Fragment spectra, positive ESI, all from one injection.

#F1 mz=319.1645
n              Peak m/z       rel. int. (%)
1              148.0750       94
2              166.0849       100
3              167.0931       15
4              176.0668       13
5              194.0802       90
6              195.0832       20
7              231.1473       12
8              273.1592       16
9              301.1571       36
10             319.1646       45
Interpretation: C17H23N2O4+; most likely C17H22N2O4 as [M+H]+. No structure assigned. tR 197 s.
Peaks:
m/z 148.0750 C9H10NO+ (C8H13NO3 lost)
m/z 166.0849 C9H12NO2+ (C8H11NO2 lost)
m/z 167.0931 C9H13NO2+•
m/z 194.0802 C10H12NO3+ (C7H11NO lost)
m/z 231.1473 C14H19N2O+ (C3H4O3 lost)
m/z 273.1592 C16H21N2O2+ (CH2O2 lost)
m/z 319.1646 C17H23N2O4+ precursor

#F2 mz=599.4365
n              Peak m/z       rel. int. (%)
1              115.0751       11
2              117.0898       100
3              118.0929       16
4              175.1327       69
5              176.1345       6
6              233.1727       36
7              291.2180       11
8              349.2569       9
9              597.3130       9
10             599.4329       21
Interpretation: [M+H]+ of C30H62O11: PPG (10), CC(O)COC(C)COC(C)COC(C)COC(C)COC(C)COC(C)COC(C)COC(C)COC(C)CO, or an isomer much like it. Likely class: Organooxygen compounds. tR 292 s.
Peaks:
m/z 115.0751 C6H11O2+
m/z 117.0898 C6H13O2+
m/z 175.1327 C9H19O3+
m/z 233.1727 C12H25O4+
m/z 349.2569 C18H37O6+
m/z 599.4329 C30H63O11+ precursor
Possible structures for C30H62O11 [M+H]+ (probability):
PPG (10), CC(O)COC(C)COC(C)COC(C)COC(C)COC(C)COC(C)COC(C)COC(C)COC(C)CO: 0.42
CC(O)COC(C)COC(C)COC(C)COC(C)COCC(C)OCC(C)OCC(C)OCC(C)OCC(C)O: 0.13
not listed: 0.45

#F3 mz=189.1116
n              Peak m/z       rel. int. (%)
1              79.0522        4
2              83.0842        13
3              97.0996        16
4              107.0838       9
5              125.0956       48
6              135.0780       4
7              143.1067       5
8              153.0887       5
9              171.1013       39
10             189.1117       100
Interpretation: [M+H]+ of Azelaic acid (C9H16O4); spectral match. O=C(O)CCCCCCCC(=O)O. Class: Lipids and lipid-like molecules / Fatty Acyls. tR 177 s.
Peaks:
m/z 83.0842 C6H11+ (C3H6O4 lost)
m/z 125.0956 C8H13O+ (CH2O2 + H2O lost)
m/z 143.1067 C8H15O2+ (CH2O2 lost)
m/z 171.1013 C9H15O3+ (H2O lost)
m/z 189.1117 C9H17O4+ precursor

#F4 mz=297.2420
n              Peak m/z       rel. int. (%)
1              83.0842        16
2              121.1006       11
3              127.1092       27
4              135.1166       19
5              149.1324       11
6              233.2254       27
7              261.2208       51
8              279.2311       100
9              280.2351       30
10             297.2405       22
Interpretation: Composition C18H33O3+; not identified further. tR 287 s.
Peaks:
m/z 83.0842 C6H11+
m/z 121.1006 C9H13+ (C9H20O3 lost)
m/z 135.1166 C10H15+ (C8H18O3 lost)
m/z 149.1324 C11H17+ (C7H16O3 lost)
m/z 233.2254 C17H29+ (CH2O2 + H2O lost)
m/z 261.2208 C18H29O+ (2 H2O lost)
m/z 279.2311 C18H31O2+ (H2O lost)
m/z 297.2405 C18H33O3+ precursor

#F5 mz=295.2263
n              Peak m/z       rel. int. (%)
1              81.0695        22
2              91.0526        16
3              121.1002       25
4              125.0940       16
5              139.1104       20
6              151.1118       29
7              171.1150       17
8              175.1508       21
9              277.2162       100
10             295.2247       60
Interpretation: Composition C18H31O3+; not identified further. tR 242 s.
Peaks:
m/z 81.0695 C6H9+
m/z 121.1002 C9H13+ (C9H18O3 lost)
m/z 139.1104 C9H15O+ (C9H16O2 lost)
m/z 151.1118 C10H15O+ (C8H16O2 lost)
m/z 277.2162 C18H29O2+ (H2O lost)
m/z 295.2247 C18H31O3+ precursor

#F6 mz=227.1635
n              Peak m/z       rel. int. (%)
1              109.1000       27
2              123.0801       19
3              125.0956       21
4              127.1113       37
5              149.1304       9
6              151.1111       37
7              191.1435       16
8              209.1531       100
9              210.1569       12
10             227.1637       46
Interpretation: Composition C13H23O3+; not identified further. tR 170 s.
Peaks:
m/z 109.1000 C8H13+ (C5H10O3 lost)
m/z 123.0801 C8H11O+ (C5H12O2 lost)
m/z 125.0956 C8H13O+ (C5H10O2 lost)
m/z 127.1113 C8H15O+ (C5H8O2 lost)
m/z 151.1111 C10H15O+ (C3H8O2 lost)
m/z 209.1531 C13H21O2+ (H2O lost)
m/z 227.1637 C13H23O3+ precursor

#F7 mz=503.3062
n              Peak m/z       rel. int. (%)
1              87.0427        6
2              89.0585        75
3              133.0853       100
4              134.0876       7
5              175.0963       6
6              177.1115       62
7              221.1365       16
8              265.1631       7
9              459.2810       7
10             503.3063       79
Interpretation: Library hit: undecaethylene glycol; C22H46O12; [M+H]+; OCCOCCOCCOCCOCCOCCOCCOCCOCCOCCOCCO. Isomers are not excluded. Class: Organooxygen compounds. tR 158 s.
Peaks:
m/z 87.0427 C4H7O2+
m/z 89.0585 C4H9O2+
m/z 133.0853 C6H13O3+
m/z 175.0963 C8H15O4+
m/z 177.1115 C8H17O4+
m/z 221.1365 C10H21O5+
m/z 265.1631 C12H25O6+
m/z 503.3063 C22H47O12+ precursor

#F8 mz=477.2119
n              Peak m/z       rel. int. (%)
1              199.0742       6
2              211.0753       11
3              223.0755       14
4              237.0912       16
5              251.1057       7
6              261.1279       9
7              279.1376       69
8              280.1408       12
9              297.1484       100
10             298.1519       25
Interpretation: C25H33O9+; most likely C25H32O9 as [M+H]+. No structure assigned. tR 189 s.
Peaks:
m/z 199.0742 C13H11O2+
m/z 211.0753 C14H11O2+
m/z 251.1057 C17H15O2+
m/z 279.1376 C19H19O2+ (C6H14O7 lost)
m/z 297.1484 C19H21O3+ (C6H12O6 lost)

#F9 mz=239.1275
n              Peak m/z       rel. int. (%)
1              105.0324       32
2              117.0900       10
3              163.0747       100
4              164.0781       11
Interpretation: C13H19O4+; most likely C13H18O4 as [M+H]+. No structure assigned. Likely class: Benzene and substituted derivatives. tR 237 s.
Peaks:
m/z 105.0324 C7H5O+ (C6H14O3 lost)
m/z 117.0900 C6H13O2+ (C7H6O2 lost)
m/z 163.0747 C10H11O2+ (C3H8O2 lost)
Possible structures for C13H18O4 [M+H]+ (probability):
1-(2-hydroxypropoxy)propan-2-yl benzoate, CC(O)COCC(C)OC(=O)c1ccccc1: 0.30
3-(3-hydroxypropoxy)propyl benzoate, O=C(OCCCOCCCO)c1ccccc1: 0.12
2-(2-hydroxypropoxy)propyl benzoate, CC(O)COC(C)COC(=O)c1ccccc1: 0.06
1-(1-hydroxypropan-2-yloxy)propan-2-yl benzoate, CC(CO)OCC(C)OC(=O)c1ccccc1: 0.06
2-(1-hydroxypropan-2-yloxy)propyl benzoate, CC(CO)OC(C)COC(=O)c1ccccc1: 0.03
not listed: 0.43

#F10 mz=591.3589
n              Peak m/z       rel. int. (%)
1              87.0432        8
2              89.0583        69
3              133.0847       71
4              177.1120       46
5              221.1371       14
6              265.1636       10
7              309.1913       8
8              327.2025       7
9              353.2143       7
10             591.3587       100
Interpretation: HO-PEG13-OH, OCCOCCOCCOCCOCCOCCOCCOCCOCCOCCOCCOCCOCCO; C26H54O14, [M+H]+. No standard was run. Likely class: Organooxygen compounds. tR 168 s.
Peaks:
m/z 87.0432 C4H7O2+
m/z 89.0583 C4H9O2+
m/z 133.0847 C6H13O3+
m/z 177.1120 C8H17O4+
m/z 221.1371 C10H21O5+
m/z 265.1636 C12H25O6+
m/z 353.2143 C16H33O8+
m/z 591.3587 C26H55O14+ precursor
Possible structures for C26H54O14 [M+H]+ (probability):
HO-PEG13-OH, OCCOCCOCCOCCOCCOCCOCCOCCOCCOCCOCCOCCOCCO: 0.92
not listed: 0.08

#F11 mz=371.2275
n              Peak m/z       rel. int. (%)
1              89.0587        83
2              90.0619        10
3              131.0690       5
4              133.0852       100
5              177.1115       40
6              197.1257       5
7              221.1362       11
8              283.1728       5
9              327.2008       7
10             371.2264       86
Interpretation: Composition C16H35O9+; not identified further. Likely class: Organooxygen compounds. tR 135 s.
Peaks:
m/z 89.0587 C4H9O2+
m/z 131.0690 C6H11O3+
m/z 133.0852 C6H13O3+
m/z 177.1115 C8H17O4+ (C8H18O5 lost)
m/z 221.1362 C10H21O5+ (C6H14O4 lost)
m/z 283.1728 C12H27O7+ (C4H8O2 lost)
m/z 327.2008 C14H31O8+ (C2H4O lost)
m/z 371.2264 C16H35O9+ precursor

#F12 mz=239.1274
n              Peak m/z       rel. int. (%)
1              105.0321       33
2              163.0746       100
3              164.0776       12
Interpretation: C13H19O4+; most likely C13H18O4 as [M+H]+. No structure assigned. Likely class: Benzene and substituted derivatives. tR 234 s.
Peaks:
m/z 105.0321 C7H5O+ (C6H14O3 lost)
m/z 163.0746 C10H11O2+ (C3H8O2 lost)
Possible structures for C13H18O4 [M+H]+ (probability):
1-(2-hydroxypropoxy)propan-2-yl benzoate, CC(O)COCC(C)OC(=O)c1ccccc1: 0.30
3-(3-hydroxypropoxy)propyl benzoate, O=C(OCCCOCCCO)c1ccccc1: 0.12
2-(2-hydroxypropoxy)propyl benzoate, CC(O)COC(C)COC(=O)c1ccccc1: 0.06
1-(1-hydroxypropan-2-yloxy)propan-2-yl benzoate, CC(CO)OCC(C)OC(=O)c1ccccc1: 0.06
2-(1-hydroxypropan-2-yloxy)propyl benzoate, CC(CO)OC(C)COC(=O)c1ccccc1: 0.03
not listed: 0.43

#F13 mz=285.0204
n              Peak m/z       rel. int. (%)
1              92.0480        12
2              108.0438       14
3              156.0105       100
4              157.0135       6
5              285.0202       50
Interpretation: Sulfachloropyridazine, Nc1ccc(S(=O)(=O)Nc2ccc(Cl)nn2)cc1; C10H9ClN4O2S, [M+H]+. No standard was run. Likely class: Benzene and substituted derivatives. tR 154 s.
Peaks:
m/z 108.0438 C6H6NO+ (C4H4ClN3OS lost)
m/z 156.0105 C6H6NO2S+ (C4H4ClN3 lost)
m/z 285.0202 C10H10ClN4O2S+ precursor
Possible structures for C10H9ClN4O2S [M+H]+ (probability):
Sulfachloropyridazine, Nc1ccc(S(=O)(=O)Nc2ccc(Cl)nn2)cc1: 0.91
Sulfaclozine, Nc1ccc(S(=O)(=O)Nc2cncc(Cl)n2)cc1: 0.04
not listed: 0.05

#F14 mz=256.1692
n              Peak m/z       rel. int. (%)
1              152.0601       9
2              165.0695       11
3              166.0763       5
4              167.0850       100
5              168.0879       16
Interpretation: Composition C17H22NO+; not identified further. Likely class: Benzene and substituted derivatives. tR 205 s.
Peaks:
m/z 167.0850 C13H11+ (C4H11NO lost)

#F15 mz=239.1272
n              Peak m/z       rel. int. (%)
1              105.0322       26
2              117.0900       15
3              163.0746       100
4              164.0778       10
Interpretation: C13H19O4+; most likely C13H18O4 as [M+H]+. No structure assigned. Likely class: Benzene and substituted derivatives. tR 237 s.
Peaks:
m/z 105.0322 C7H5O+ (C6H14O3 lost)
m/z 117.0900 C6H13O2+ (C7H6O2 lost)
m/z 163.0746 C10H11O2+ (C3H8O2 lost)
Possible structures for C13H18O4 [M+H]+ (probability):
1-(2-hydroxypropoxy)propan-2-yl benzoate, CC(O)COCC(C)OC(=O)c1ccccc1: 0.30
3-(3-hydroxypropoxy)propyl benzoate, O=C(OCCCOCCCO)c1ccccc1: 0.12
2-(2-hydroxypropoxy)propyl benzoate, CC(O)COC(C)COC(=O)c1ccccc1: 0.06
1-(1-hydroxypropan-2-yloxy)propan-2-yl benzoate, CC(CO)OCC(C)OC(=O)c1ccccc1: 0.06
2-(1-hydroxypropan-2-yloxy)propyl benzoate, CC(CO)OC(C)COC(=O)c1ccccc1: 0.03
not listed: 0.43

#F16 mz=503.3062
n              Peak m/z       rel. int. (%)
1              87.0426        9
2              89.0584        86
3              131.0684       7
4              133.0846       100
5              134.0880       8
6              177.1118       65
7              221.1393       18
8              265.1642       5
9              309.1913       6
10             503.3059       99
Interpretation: [M+H]+ of undecaethylene glycol (C22H46O12); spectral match. OCCOCCOCCOCCOCCOCCOCCOCCOCCOCCOCCO. Belongs to Organic oxygen compounds > Organooxygen compounds. tR 159 s.
Peaks:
m/z 87.0426 C4H7O2+
m/z 89.0584 C4H9O2+
m/z 133.0846 C6H13O3+
m/z 177.1118 C8H17O4+
m/z 265.1642 C12H25O6+
m/z 503.3059 C22H47O12+ precursor

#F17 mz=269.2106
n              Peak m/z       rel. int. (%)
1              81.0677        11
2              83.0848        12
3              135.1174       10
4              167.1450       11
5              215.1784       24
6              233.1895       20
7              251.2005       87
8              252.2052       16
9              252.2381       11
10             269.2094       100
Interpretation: Composition C16H29O3+; not identified further. tR 264 s.
Peaks:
m/z 83.0848 C6H11+ (C10H18O3 lost)
m/z 215.1784 C16H23+ (3 H2O lost)
m/z 233.1895 C16H25O+ (2 H2O lost)
m/z 251.2005 C16H27O2+ (H2O lost)
m/z 269.2094 C16H29O3+ precursor

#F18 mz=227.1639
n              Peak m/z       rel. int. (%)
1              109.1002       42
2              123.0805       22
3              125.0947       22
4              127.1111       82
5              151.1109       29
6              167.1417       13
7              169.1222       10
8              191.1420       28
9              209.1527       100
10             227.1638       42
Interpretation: Composition C13H23O3+; not identified further. tR 169 s.
Peaks:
m/z 109.1002 C8H13+ (C5H10O3 lost)
m/z 123.0805 C8H11O+ (C5H12O2 lost)
m/z 125.0947 C8H13O+ (C5H10O2 lost)
m/z 127.1111 C8H15O+ (C5H8O2 lost)
m/z 151.1109 C10H15O+ (C3H8O2 lost)
m/z 167.1417 C11H19O+ (C2H4O2 lost)
m/z 169.1222 C10H17O2+ (C3H6O lost)
m/z 191.1420 C13H19O+ (2 H2O lost)
m/z 209.1527 C13H21O2+ (H2O lost)
m/z 227.1638 C13H23O3+ precursor

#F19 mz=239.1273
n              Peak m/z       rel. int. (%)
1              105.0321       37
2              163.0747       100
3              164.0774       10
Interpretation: C13H19O4+; most likely C13H18O4 as [M+H]+. No structure assigned. Likely class: Benzene and substituted derivatives. tR 232 s.
Peaks:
m/z 105.0321 C7H5O+ (C6H14O3 lost)
m/z 163.0747 C10H11O2+ (C3H8O2 lost)
Possible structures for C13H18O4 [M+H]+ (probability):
1-(2-hydroxypropoxy)propan-2-yl benzoate, CC(O)COCC(C)OC(=O)c1ccccc1: 0.30
3-(3-hydroxypropoxy)propyl benzoate, O=C(OCCCOCCCO)c1ccccc1: 0.12
2-(2-hydroxypropoxy)propyl benzoate, CC(O)COC(C)COC(=O)c1ccccc1: 0.06
1-(1-hydroxypropan-2-yloxy)propan-2-yl benzoate, CC(CO)OCC(C)OC(=O)c1ccccc1: 0.06
2-(1-hydroxypropan-2-yloxy)propyl benzoate, CC(CO)OC(C)COC(=O)c1ccccc1: 0.03
not listed: 0.43

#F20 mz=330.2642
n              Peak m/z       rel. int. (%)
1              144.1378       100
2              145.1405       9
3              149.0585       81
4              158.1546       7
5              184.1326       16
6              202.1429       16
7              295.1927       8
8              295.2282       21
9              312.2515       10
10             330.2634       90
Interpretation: Composition C18H36NO4+; not identified further. tR 224 s.
Peaks:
m/z 144.1378 C8H18NO+ (C10H18O3 lost)
m/z 149.0585 C9H9O2+ (C9H27NO2 lost)
m/z 184.1326 C10H18NO2+ (C8H18O2 lost)
m/z 202.1429 C10H20NO3+ (C8H16O lost)
m/z 312.2515 C18H34NO3+ (H2O lost)
m/z 330.2634 C18H36NO4+ precursor

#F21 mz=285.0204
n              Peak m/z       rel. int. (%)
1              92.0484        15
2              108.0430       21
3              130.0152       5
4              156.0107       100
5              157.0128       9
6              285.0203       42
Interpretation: [M+H]+, C10H9ClN4O2S, Nc1ccc(S(=O)(=O)Nc2ccc(Cl)nn2)cc1, Sulfachloropyridazine [level 2] Ambiguous: Sulfaclozine (Nc1ccc(S(=O)(=O)Nc2cncc(Cl)n2)cc1) fits too. Compound class: Benzenoids / Benzene and substituted derivatives. tR 153 s.
Peaks:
m/z 92.0484 C6H6N+ (C4H4ClN3O2S lost)
m/z 108.0430 C6H6NO+ (C4H4ClN3OS lost)
m/z 130.0152 C4H5ClN3+ (C6H5NO2S lost)
m/z 156.0107 C6H6NO2S+ (C4H4ClN3 lost)
m/z 285.0203 C10H10ClN4O2S+ precursor

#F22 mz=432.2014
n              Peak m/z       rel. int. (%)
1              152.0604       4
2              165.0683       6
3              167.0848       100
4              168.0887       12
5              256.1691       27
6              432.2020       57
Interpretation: Putatively Diphenhydramine N-glucuronide (C23H30NO7, [M]+): C[N+](C)(CCOC(c1ccccc1)c1ccccc1)C1OC(C(=O)O)C(O)C(O)C1O. Class: Organooxygen compounds. tR 192 s.
Peaks:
m/z 165.0683 C13H9+
m/z 167.0848 C13H11+
m/z 256.1691 C17H22NO+ (C6H8O6 lost)
m/z 432.2020 C23H30NO7+ precursor

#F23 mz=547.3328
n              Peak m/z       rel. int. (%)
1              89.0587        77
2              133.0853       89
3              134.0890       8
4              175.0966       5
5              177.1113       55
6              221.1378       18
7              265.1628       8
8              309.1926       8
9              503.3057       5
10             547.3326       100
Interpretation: Composition C24H51O13+; not identified further. Likely class: Organooxygen compounds. tR 163 s.
Peaks:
m/z 89.0587 C4H9O2+
m/z 133.0853 C6H13O3+
m/z 177.1113 C8H17O4+
m/z 221.1378 C10H21O5+
m/z 265.1628 C12H25O6+
m/z 503.3057 C22H47O12+ (C2H4O lost)
m/z 547.3326 C24H51O13+ precursor

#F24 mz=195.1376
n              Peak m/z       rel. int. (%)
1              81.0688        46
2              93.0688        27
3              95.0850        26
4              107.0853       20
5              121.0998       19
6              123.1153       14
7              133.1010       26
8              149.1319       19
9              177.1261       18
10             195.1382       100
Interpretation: Composition C12H19O2+; not identified further. tR 240 s.
Peaks:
m/z 81.0688 C6H9+ (C6H10O2 lost)
m/z 93.0688 C7H9+ (C5H10O2 lost)
m/z 95.0850 C7H11+ (C5H8O2 lost)
m/z 107.0853 C8H11+ (C4H8O2 lost)
m/z 121.0998 C9H13+ (C3H6O2 lost)
m/z 123.1153 C9H15+ (C3H4O2 lost)
m/z 133.1010 C10H13+ (C2H6O2 lost)
m/z 149.1319 C11H17+ (CH2O2 lost)
m/z 177.1261 C12H17O+ (H2O lost)
m/z 195.1382 C12H19O2+ precursor

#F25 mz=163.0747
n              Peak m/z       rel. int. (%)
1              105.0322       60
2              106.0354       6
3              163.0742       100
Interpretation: Composition C10H11O2+; not identified further. May be an in-source fragment. tR 238 s.
Peaks:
m/z 105.0322 C7H5O+ (C3H6O lost)
m/z 163.0742 C10H11O2+ precursor

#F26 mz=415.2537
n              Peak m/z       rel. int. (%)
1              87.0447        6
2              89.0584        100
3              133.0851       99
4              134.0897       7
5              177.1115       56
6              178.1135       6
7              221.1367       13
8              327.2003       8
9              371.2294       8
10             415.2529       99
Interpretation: [M+H]+, C18H38O10, O(CCOCCO)CCOCCOCCOCCOCCOCCOCCO, Nonaethylene glycol [level 2]. Compound class: Organooxygen compounds. tR 146 s.
Peaks:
m/z 89.0584 C4H9O2+
m/z 133.0851 C6H13O3+
m/z 177.1115 C8H17O4+
m/z 221.1367 C10H21O5+ (C8H18O5 lost)
m/z 327.2003 C14H31O8+ (C4H8O2 lost)
m/z 415.2529 C18H39O10+ precursor

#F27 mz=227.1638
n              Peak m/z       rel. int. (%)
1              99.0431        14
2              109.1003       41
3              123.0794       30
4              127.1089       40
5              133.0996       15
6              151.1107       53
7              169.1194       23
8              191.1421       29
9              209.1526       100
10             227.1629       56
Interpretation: Composition C13H23O3+; not identified further. tR 167 s.
Peaks:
m/z 99.0431 C5H7O2+ (C8H16O lost)
m/z 109.1003 C8H13+ (C5H10O3 lost)
m/z 123.0794 C8H11O+ (C5H12O2 lost)
m/z 133.0996 C10H13+ (C3H10O3 lost)
m/z 151.1107 C10H15O+ (C3H8O2 lost)
m/z 191.1421 C13H19O+ (2 H2O lost)
m/z 209.1526 C13H21O2+ (H2O lost)
m/z 227.1629 C13H23O3+ precursor

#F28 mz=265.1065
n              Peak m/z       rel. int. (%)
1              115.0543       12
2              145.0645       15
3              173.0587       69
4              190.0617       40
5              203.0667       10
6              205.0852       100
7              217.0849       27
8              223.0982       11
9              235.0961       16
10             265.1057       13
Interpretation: Composition C14H17O5+; not identified further. tR 175 s.
Peaks:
m/z 115.0543 C9H7+ (C5H10O5 lost)
m/z 145.0645 C10H9O+ (C4H8O4 lost)
m/z 173.0587 C11H9O2+ (C3H8O3 lost)
m/z 190.0617 C11H10O3+•
m/z 205.0852 C12H13O3+ (C2H4O2 lost)
m/z 217.0849 C13H13O3+ (CH4O2 lost)
m/z 235.0961 C13H15O4+ (CH2O lost)
m/z 265.1057 C14H17O5+ precursor
Possible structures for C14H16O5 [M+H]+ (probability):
COC(=O)C=CC=Cc1cc(OC)c(O)c(OC)c1: 0.13
not listed: 0.87

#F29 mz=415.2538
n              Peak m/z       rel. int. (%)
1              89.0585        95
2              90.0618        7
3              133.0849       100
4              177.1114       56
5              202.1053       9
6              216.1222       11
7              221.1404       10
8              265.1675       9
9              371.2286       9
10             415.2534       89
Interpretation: [M+H]+ of Nonaethylene glycol (C18H38O10); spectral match. OCCOCCOCCOCCOCCOCCOCCOCCOCCO. Compound class: Organic oxygen compounds > Organooxygen compounds. tR 144 s.
Peaks:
m/z 89.0585 C4H9O2+
m/z 133.0849 C6H13O3+
m/z 177.1114 C8H17O4+
m/z 415.2534 C18H39O10+ precursor

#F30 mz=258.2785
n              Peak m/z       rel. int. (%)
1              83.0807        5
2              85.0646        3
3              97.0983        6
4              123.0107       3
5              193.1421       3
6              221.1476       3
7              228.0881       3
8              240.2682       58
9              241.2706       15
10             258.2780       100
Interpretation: C16H36NO+; most likely C16H35NO as [M+H]+. No structure assigned. tR 256 s.
Peaks:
m/z 85.0646 C5H9O+ (C11H27N lost)
m/z 240.2682 C16H34N+ (H2O lost)
m/z 258.2780 C16H36NO+ precursor
Possible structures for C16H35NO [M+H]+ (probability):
1-aminohexadecan-2-ol, CCCCCCCCCCCCCCC(O)CN: 0.38
not listed: 0.62

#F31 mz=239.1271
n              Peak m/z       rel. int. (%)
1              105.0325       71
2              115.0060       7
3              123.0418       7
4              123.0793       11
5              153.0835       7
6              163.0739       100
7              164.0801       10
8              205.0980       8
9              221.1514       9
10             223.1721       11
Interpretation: C13H19O4+; most likely C13H18O4 as [M+H]+. No structure assigned. Likely class: Benzene and substituted derivatives. tR 229 s.
Peaks:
m/z 105.0325 C7H5O+ (C6H14O3 lost)
m/z 123.0793 C8H11O+ (C5H8O3 lost)
m/z 163.0739 C10H11O2+ (C3H8O2 lost)
Possible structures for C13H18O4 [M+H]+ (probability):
1-(2-hydroxypropoxy)propan-2-yl benzoate, CC(O)COCC(C)OC(=O)c1ccccc1: 0.15
not listed: 0.85

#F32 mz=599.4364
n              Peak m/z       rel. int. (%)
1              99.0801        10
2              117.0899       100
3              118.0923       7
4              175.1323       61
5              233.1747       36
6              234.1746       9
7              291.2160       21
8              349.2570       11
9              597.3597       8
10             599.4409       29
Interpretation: [M+H]+ of C30H62O11: PPG (10), CC(O)COC(C)COC(C)COC(C)COC(C)COC(C)COC(C)COC(C)COC(C)COC(C)CO, or an isomer much like it. Likely class: Organooxygen compounds. tR 293 s.
Peaks:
m/z 99.0801 C6H11O+
m/z 117.0899 C6H13O2+
m/z 175.1323 C9H19O3+
m/z 291.2160 C15H31O5+
m/z 349.2570 C18H37O6+
Possible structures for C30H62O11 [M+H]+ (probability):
PPG (10), CC(O)COC(C)COC(C)COC(C)COC(C)COC(C)COC(C)COC(C)COC(C)COC(C)CO: 0.43
CC(O)COC(C)COC(C)COC(C)COC(C)COCC(C)OCC(C)OCC(C)OCC(C)OCC(C)O: 0.13
not listed: 0.44

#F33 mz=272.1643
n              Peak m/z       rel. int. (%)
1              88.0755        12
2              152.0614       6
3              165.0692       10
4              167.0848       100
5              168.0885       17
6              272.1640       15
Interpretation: C17H21NO2, seen as [M+H]+. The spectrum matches Diphenhydramine-N-oxide, C[N+](C)([O-])CCOC(c1ccccc1)c1ccccc1 (MSI level 2). tR 214 s.
Peaks:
m/z 88.0755 C4H10NO+ (C13H12O lost)
m/z 167.0848 C13H11+ (C4H11NO2 lost)
m/z 272.1640 C17H22NO2+ precursor

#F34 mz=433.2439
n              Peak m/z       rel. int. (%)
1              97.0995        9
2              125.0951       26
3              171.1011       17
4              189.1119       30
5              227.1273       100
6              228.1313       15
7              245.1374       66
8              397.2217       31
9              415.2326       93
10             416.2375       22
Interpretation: Tentative composition C21H37O9+. tR 251 s.
Peaks:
m/z 125.0951 C8H13O+
m/z 171.1011 C9H15O3+
m/z 189.1119 C9H17O4+
m/z 227.1273 C12H19O4+
m/z 245.1374 C12H21O5+ (C9H16O4 lost)
m/z 397.2217 C21H33O7+ (2 H2O lost)

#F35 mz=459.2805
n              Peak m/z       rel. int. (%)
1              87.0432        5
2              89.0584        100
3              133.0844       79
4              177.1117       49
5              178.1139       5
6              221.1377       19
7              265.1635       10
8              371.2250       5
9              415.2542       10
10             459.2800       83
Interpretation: Neutral formula C20H42O11 ([M+H]+); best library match decaethylene glycol, SMILES OCCOCCOCCOCCOCCOCCOCCOCCOCCOCCO. Belongs to Organic oxygen compounds / Organooxygen compounds. tR 153 s.
Peaks:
m/z 87.0432 C4H7O2+
m/z 89.0584 C4H9O2+
m/z 133.0844 C6H13O3+
m/z 177.1117 C8H17O4+
m/z 221.1377 C10H21O5+
m/z 265.1635 C12H25O6+ (C8H18O5 lost)
m/z 371.2250 C16H35O9+ (C4H8O2 lost)
m/z 459.2800 C20H43O11+ precursor

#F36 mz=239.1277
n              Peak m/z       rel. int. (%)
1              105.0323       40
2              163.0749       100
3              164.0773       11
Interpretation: C13H19O4+; most likely C13H18O4 as [M+H]+. No structure assigned. Likely class: Benzene and substituted derivatives. tR 233 s.
Peaks:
m/z 105.0323 C7H5O+ (C6H14O3 lost)
m/z 163.0749 C10H11O2+ (C3H8O2 lost)
Possible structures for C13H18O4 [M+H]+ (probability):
1-(2-hydroxypropoxy)propan-2-yl benzoate, CC(O)COCC(C)OC(=O)c1ccccc1: 0.30
3-(3-hydroxypropoxy)propyl benzoate, O=C(OCCCOCCCO)c1ccccc1: 0.12
2-(2-hydroxypropoxy)propyl benzoate, CC(O)COC(C)COC(=O)c1ccccc1: 0.06
1-(1-hydroxypropan-2-yloxy)propan-2-yl benzoate, CC(CO)OCC(C)OC(=O)c1ccccc1: 0.06
2-(1-hydroxypropan-2-yloxy)propyl benzoate, CC(CO)OC(C)COC(=O)c1ccccc1: 0.03
not listed: 0.43

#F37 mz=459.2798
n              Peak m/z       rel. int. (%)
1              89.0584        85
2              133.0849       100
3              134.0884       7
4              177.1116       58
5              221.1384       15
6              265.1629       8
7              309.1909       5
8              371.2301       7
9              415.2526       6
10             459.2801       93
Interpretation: [M+H]+ of decaethylene glycol (C20H42O11); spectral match. OCCOCCOCCOCCOCCOCCOCCOCCOCCOCCO. (Organooxygen compounds). tR 152 s.
Peaks:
m/z 89.0584 C4H9O2+
m/z 133.0849 C6H13O3+
m/z 177.1116 C8H17O4+
m/z 265.1629 C12H25O6+ (C8H18O5 lost)
m/z 415.2526 C18H39O10+ (C2H4O lost)
m/z 459.2801 C20H43O11+ precursor

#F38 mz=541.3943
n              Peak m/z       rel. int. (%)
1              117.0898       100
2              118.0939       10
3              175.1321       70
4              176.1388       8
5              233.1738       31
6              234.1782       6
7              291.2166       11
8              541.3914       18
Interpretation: Composition C27H57O10+; not identified further. Likely class: Organooxygen compounds. tR 275 s.
Peaks:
m/z 117.0898 C6H13O2+
m/z 175.1321 C9H19O3+
m/z 233.1738 C12H25O4+
m/z 541.3914 C27H57O10+ precursor

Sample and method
Organism: Homo sapiens
Mass spectrometer: maXis
Material: feces
Project: Danone fermentation study
